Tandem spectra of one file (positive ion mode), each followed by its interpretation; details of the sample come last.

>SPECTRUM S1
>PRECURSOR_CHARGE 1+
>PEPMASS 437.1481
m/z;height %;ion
140.049;1;C10H6N+
152.061;1;
153.070;4;C12H9+
163.055;1;C13H7+
178.076;5;
179.074;1;
180.080;15;
185.046;3;
190.064;17;
191.073;3;
192.067;4;
203.060;3;
205.078;3;C13H14Cl+
206.083;10;
207.090;61;
235.097;48;
365.156;2;
374.109;1;
391.128;2;
393.162;2;
419.137;1;
437.148;100;precursor
Annotation: [M+H]+, C22H21ClN6O2, CCCCc1nc(Cl)c(C(=O)O)n1Cc1ccc(-c2ccccc2-c2nn[nH]n2)cc1, Losartan carboxylic acid [level 2]. Belongs to Benzenoids / Benzene and substituted derivatives. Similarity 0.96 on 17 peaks. It comes off at 0.3 min.

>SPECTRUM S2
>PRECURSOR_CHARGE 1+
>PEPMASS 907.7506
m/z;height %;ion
59.063;4;
559.423;1;
576.509;1;
795.656;1;
821.666;1;C53H89O6+ (loss of C4H10N2)
822.670;16;C53H90O6+•
863.659;1;
890.673;1;
907.749;100;precursor
Annotation: Ion formula C57H99N2O6+; adduct and structure open. This ion alone may not settle the call. (p = 0.93). It comes off at 9.6 min.

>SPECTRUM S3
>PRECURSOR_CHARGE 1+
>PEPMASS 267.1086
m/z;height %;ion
108.057;2;
110.071;2;C5H8N3+
121.063;1;
122.069;2;
136.049;5;
138.066;14;C6H8N3O+
149.081;1;
150.104;2;
163.060;3;
165.077;6;C7H9N4O+
180.065;2;C9H10NO3+ (loss of C2H5N3O)
181.072;24;C7H9N4O2+ (loss of C4H6O2)
193.072;91;C8H9N4O2+ (loss of C3H6O2)
205.108;3;C10H13N4O+ (loss of CH2O3)
207.087;1;C9H11N4O2+ (loss of C2H4O2)
221.103;100;C10H13N4O2+ (loss of CH2O2)
249.098;80;C11H13N4O3+ (loss of H2O)
267.109;70;precursor
Annotation: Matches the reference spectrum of 1-(3-carboxypropyl)-3,7-dimethylxanthine. Formula C11H14N4O4, ion [M+H]+, structure Cn1cnc2c1c(=O)n(CCCC(=O)O)c(=O)n2C. Class: Imidazopyrimidines. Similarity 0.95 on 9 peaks. It comes off at 0.3 min.

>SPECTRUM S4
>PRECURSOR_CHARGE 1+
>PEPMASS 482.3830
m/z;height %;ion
100.112;13;
119.087;5;
145.102;4;C11H13+
187.155;4;
277.215;6;C18H29O2+
279.232;15;C18H31O2+
283.174;8;
289.218;4;
313.250;4;
315.236;5;
317.252;5;
331.262;6;
387.328;13;C26H43O2+ (loss of C2H9NO3)
393.320;5;
401.339;24;
411.326;35;C28H43O2+ (loss of H9NO3)
419.355;10;
422.226;19;
429.338;77;C28H45O3+ (loss of 2 H2O + NH3)
447.346;92;C28H47O4+ (loss of H2O + NH3)
465.358;100;C28H49O5+ (loss of NH3)
482.383;78;precursor
Annotation: Ion formula C28H52NO5+; adduct and structure open. (p = 0.93). It comes off at 0.9 min.

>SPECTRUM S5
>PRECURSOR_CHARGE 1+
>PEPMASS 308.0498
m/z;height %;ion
77.039;1;C6H5+ phenyl
113.016;5;C6H6Cl+
125.015;13;C7H6Cl+ chlorobenzyl
134.040;1;
140.025;5;
141.010;13;C7H6ClO+
152.025;26;C8H7ClN+
155.071;1;
163.129;1;
169.005;27;C8H6ClO2+
170.036;15;C8H9ClNO+
173.080;3;
198.032;69;C9H9ClNO2+
217.108;1;
226.119;2;
273.168;1;
291.116;1;
291.180;3;
308.050;100;precursor
Annotation: [M+H]+ of Clopidogrel carboxylic acid (C15H14ClNO2S); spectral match. O=C(O)C(c1ccccc1Cl)N1CCc2sccc2C1. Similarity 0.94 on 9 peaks. It comes off at 0.4 min.

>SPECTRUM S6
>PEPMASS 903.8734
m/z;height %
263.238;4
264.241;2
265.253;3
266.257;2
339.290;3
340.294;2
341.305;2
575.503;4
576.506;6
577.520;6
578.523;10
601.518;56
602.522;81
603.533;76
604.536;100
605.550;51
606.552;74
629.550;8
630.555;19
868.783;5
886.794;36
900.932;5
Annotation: No annotation. It comes off at 10.6 min.

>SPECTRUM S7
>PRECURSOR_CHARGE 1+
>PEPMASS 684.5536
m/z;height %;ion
135.117;1;
159.116;1;
175.146;1;
185.132;1;
201.163;2;C15H21+
203.179;1;
215.179;2;
295.242;3;C22H31+
311.244;2;
313.251;7;
335.259;2;C21H35O3+
337.274;30;C21H37O3+
339.288;2;C21H39O3+
387.289;22;C25H39O3+
389.302;2;
568.266;1;
575.480;2;C40H63O2+
624.324;5;
643.292;1;
649.521;23;C43H69O4+ (loss of H2O + NH3)
667.528;40;C43H71O5+ (loss of NH3)
684.555;100;precursor
Annotation: Level 3: DG 18:2_22:5 | C43H70O5 | [M+NH4]+. It comes off at 7.3 min.

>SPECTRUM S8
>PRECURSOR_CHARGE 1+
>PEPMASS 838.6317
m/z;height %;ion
184.072;12;C9H12O4+•
185.076;3;
186.076;1;
653.544;3;C36H78O7P+
751.548;1;
782.570;11;C44H81NO8P+ (loss of C4H8)
838.622;100;
Annotation: Fragments are those of a phosphatidylcholine. Mass fits PC 40:4, C48H88NO8P, as [M+H]+. It comes off at 6.6 min.

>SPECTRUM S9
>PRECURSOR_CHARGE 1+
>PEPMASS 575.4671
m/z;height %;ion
175.156;2;
277.223;6;
279.233;3;C18H31O2+
291.232;2;
387.327;5;C26H43O2+
389.330;2;
389.356;3;
403.360;14;C27H47O2+
407.345;2;
417.369;2;
425.331;3;
425.342;9;
459.384;3;C30H51O3+
461.367;15;
475.373;5;
515.316;2;
515.334;8;
521.449;3;
531.262;2;
539.449;10;C36H59O3+ (loss of 2 H2O)
557.456;56;C36H61O4+ (loss of H2O)
575.465;100;precursor
Annotation: Ion formula C36H63O5+; adduct and structure open. This ion alone may not settle the call. (p = 0.91). It comes off at 2.6 min.

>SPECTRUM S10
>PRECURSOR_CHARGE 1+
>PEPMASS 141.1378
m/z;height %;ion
55.058;6;
58.035;1;
58.068;10;
67.054;1;
80.948;1;
81.035;1;
81.072;1;
82.029;5;
82.070;2;
83.086;9;C6H11+ (loss of C2H6N2)
84.081;24;C5H10N+ (loss of C3H7N)
95.087;1;
99.055;8;
99.092;1;C5H11N2+ (loss of C3H6)
100.113;20;C6H14N+ (loss of C2H3N)
115.050;1;
123.118;1;
124.076;1;
124.112;1;
141.138;100;precursor
Annotation: Ion formula C8H17N2+; adduct and structure open. (p = 0.91). It comes off at 11.4 min.

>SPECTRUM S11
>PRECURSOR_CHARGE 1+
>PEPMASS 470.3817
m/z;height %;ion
74.096;9;
88.076;17;
88.113;28;
100.113;42;
119.086;8;C9H11+
249.107;8;
279.229;8;
291.266;9;
303.159;9;
371.197;30;
371.336;15;
389.342;94;C26H45O2+ (loss of CH7NO3)
393.331;12;
399.326;17;C27H43O2+ (loss of H9NO3)
407.357;18;
410.158;19;
416.362;17;
417.333;72;
434.363;9;C27H48NO3+ (loss of 2 H2O)
435.345;100;C27H47O4+ (loss of H2O + NH3)
453.359;81;C27H49O5+ (loss of NH3)
470.384;41;precursor
Annotation: Ion formula C27H52NO5+; adduct and structure open. (p = 0.94). It comes off at 1.2 min.

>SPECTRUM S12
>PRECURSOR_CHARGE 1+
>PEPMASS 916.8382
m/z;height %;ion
264.268;2;
575.503;2;
589.514;1;
591.533;2;C38H71O4+
593.547;2;
601.518;5;C39H69O4+
603.533;16;C39H71O4+
605.547;2;C39H73O4+
614.622;3;
615.529;9;
617.549;24;C40H73O4+
619.563;11;C40H75O4+
629.548;4;C41H73O4+
631.557;1;
634.647;1;C42H84NO2+
643.562;3;
645.583;1;
881.797;1;
898.893;20;
899.807;4;
916.831;100;precursor
Annotation: Tentative: TG 55:3 (C58H106O6, [M+NH4]+). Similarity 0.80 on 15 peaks. It comes off at 10.7 min.

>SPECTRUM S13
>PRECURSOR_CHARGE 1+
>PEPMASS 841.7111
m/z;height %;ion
184.073;13;C5H15NO4P+
185.077;1;
640.605;1;
658.575;1;
661.628;3;
764.593;2;
781.566;1;
782.549;1;
782.580;5;
783.548;2;
783.582;4;
823.675;5;
823.710;1;C49H96N2O5P+ (loss of H2O)
824.667;1;
841.703;100;
Annotation: sphingomyelin; SM 44:2;O2; C49H97N2O6P; [M+H]+. It comes off at 8.0 min.

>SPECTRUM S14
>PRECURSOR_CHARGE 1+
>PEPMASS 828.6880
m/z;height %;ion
184.073;12;C9H12O4+•
185.077;1;
252.269;1;
264.269;9;C18H34N+
282.280;1;
384.384;1;
618.617;4;C41H80NO2+
630.618;24;C42H80NO2+
632.632;3;C42H82NO2+
648.629;28;C42H82NO3+
666.635;3;
810.682;72;C48H92NO8+ (loss of H2O)
815.702;2;
816.706;2;
817.709;2;
818.704;1;
828.689;100;precursor
Annotation: Ion C48H94NO9+, likely [M+H]+ of C48H93NO9; structure open. (p = 1.00). It comes off at 8.1 min.

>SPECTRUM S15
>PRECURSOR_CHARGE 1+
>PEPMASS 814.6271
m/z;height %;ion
184.074;12;C5H15NO4P+
185.076;2;
186.078;2;
187.081;1;
629.543;2;
755.491;1;
758.567;23;C42H81NO8P+ (loss of C4H8)
760.583;1;
794.611;1;
814.617;100;
Annotation: Fragments are those of a phosphatidylcholine. Mass fits PC 38:2, C46H88NO8P, as [M+H]+. It comes off at 6.6 min.

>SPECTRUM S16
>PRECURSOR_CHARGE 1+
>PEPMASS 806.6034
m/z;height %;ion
184.074;71;C5H15NO4P+
185.076;3;
623.502;2;
623.553;5;
747.545;10;
748.580;3;
760.581;100;C46H81O6P+•
761.586;76;C46H82O6P+ (loss of CH3NO)
762.587;3;
Annotation: Precursor ion composition C47H85NO7P+; no structure assigned. It comes off at 6.7 min.

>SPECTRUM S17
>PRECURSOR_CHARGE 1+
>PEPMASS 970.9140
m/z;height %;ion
369.354;1;
599.502;8;
601.518;4;C39H69O4+
603.531;1;
621.298;1;
647.634;3;
669.620;1;
671.632;18;C45H83O3+
673.646;67;C45H85O3+
675.666;4;C45H87O3+
697.645;2;
699.664;1;
845.545;2;
905.643;1;
935.676;1;
935.873;1;
953.888;22;C63H117O5+ (loss of NH3)
970.901;100;
Annotation: Tentative composition C63H120NO5+. This ion alone may not settle the call. (p = 0.88). It comes off at 11.5 min.

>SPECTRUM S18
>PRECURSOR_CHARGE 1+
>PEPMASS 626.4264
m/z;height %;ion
100.118;1;
165.091;7;C10H13O2+
166.093;3;
167.071;13;C9H11O3+
167.099;2;
282.109;1;
371.234;2;
431.387;6;C29H51O2+
432.390;8;
433.369;86;C28H49O3+
566.217;1;
591.454;1;
591.492;2;
609.400;100;C34H57O9+ (loss of NH3)
Annotation: Ion C34H60NO9+, likely [M+NH4]+ of C34H56O9; structure open. (p = 0.90). It comes off at 3.1 min.

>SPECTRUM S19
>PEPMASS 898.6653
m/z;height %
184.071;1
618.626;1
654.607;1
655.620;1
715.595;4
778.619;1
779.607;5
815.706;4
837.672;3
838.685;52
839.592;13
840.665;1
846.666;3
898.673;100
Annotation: Unassigned. It comes off at 8.2 min.

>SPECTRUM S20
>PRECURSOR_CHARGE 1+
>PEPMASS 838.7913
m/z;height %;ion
239.237;1;
537.487;14;C34H65O4+
551.504;28;C35H67O4+
565.518;50;C36H69O4+
579.535;15;C37H71O4+
593.552;3;C38H73O4+
761.484;1;
761.514;1;
773.544;1;
838.783;100;precursor
Annotation: Tentative composition C52H104NO6+. It comes off at 10.6 min.

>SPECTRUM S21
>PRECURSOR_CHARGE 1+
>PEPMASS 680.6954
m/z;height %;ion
161.132;3;
277.216;9;
294.312;2;
295.227;20;
312.327;3;
368.391;3;
369.352;100;C27H45+
551.332;3;
607.387;4;
662.678;50;C44H88NO2+ (loss of H2O)
663.455;11;
663.573;45;
Annotation: Ion C44H90NO3+, likely [M+H]+ of C44H89NO3; structure open. Likely class: Sphingolipids. (p = 0.98). It comes off at 9.4 min.

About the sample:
Sample origin: Homo sapiens
Run details: clinical group: scleroderma with PAH; treatment: peak exercise; method: reversed-phase LC-MS, positive mode, QTOF; material: plasma
Study: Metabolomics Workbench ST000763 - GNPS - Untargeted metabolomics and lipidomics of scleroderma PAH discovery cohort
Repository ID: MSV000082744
